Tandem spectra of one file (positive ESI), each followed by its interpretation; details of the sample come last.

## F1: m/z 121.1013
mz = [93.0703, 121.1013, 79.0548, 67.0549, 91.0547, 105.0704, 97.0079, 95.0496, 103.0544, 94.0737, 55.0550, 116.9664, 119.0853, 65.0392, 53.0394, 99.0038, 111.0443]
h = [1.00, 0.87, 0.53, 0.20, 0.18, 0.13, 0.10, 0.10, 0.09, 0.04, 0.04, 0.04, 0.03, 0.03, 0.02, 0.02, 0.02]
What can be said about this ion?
Ion formula C9H13+; adduct and structure open. RT = 226 s.
Assigned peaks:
55.0550: C4H7+ loss of C5H6
67.0549: C5H7+ loss of C4H6
79.0548: C6H7+ loss of C3H6
91.0547: C7H7+ loss of C2H6
93.0703: C7H9+ loss of C2H4
105.0704: C8H9+ loss of CH4
121.1013: precursor

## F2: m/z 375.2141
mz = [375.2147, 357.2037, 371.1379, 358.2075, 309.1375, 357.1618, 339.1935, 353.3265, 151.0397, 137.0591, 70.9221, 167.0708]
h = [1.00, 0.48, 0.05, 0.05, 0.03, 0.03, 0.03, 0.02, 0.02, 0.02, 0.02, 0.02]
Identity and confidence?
Ion C20H32NaO5+, likely [M+Na]+ of C20H32O5; structure open. RT = 227 s.
Assigned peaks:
137.0591: C8H9O2+
151.0397: C8H7O3+
357.2037: C20H30NaO4+ loss of H2O
375.2147: precursor
Structure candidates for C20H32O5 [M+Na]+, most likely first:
PGI2, CCCCCC(O)C=CC1C(O)CC2OC(=CCCCC(=O)O)CC21: 0.49
Prostaglandin E2, CCCCCC(O)C=CC1C(O)CC(=O)C1CC=CCCCC(=O)O: 0.11
PGD2 (LMFA03010004), CCCCCC(O)C=CC1C(=O)CC(O)C1CC=CCCCC(=O)O: 0.04
not listed: 0.36

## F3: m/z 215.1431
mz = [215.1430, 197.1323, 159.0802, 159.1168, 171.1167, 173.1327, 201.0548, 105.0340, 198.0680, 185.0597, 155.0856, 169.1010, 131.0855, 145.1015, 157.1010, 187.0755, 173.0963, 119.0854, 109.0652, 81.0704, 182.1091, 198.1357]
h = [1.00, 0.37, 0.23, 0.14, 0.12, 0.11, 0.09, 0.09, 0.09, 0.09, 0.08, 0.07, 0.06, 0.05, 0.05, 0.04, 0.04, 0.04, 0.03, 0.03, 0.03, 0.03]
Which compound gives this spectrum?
Ion formula C15H19O+; adduct and structure open. RT = 227 s.
Assigned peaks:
81.0704: C6H9+ loss of C9H10O
105.0340: C7H5O+ loss of C8H14
109.0652: C7H9O+ loss of C8H10
119.0854: C9H11+ loss of C6H8O
131.0855: C10H11+ loss of C5H8O
145.1015: C11H13+ loss of C4H6O
155.0856: C12H11+ loss of C3H8O
157.1010: C12H13+ loss of C3H6O
159.0802: C11H11O+ loss of C4H8
159.1168: C12H15+ loss of C3H4O
169.1010: C13H13+ loss of C2H6O
171.1167: C13H15+ loss of C2H4O
173.0963: C12H13O+ loss of C3H6
173.1327: C13H17+ loss of C2H2O
197.1323: C15H17+ loss of H2O
215.1430: precursor

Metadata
MS platform: Q Exactive
Run type: blank
Method: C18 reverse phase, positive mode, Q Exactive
Study: ONR Primary - Stool and Plasma
MassIVE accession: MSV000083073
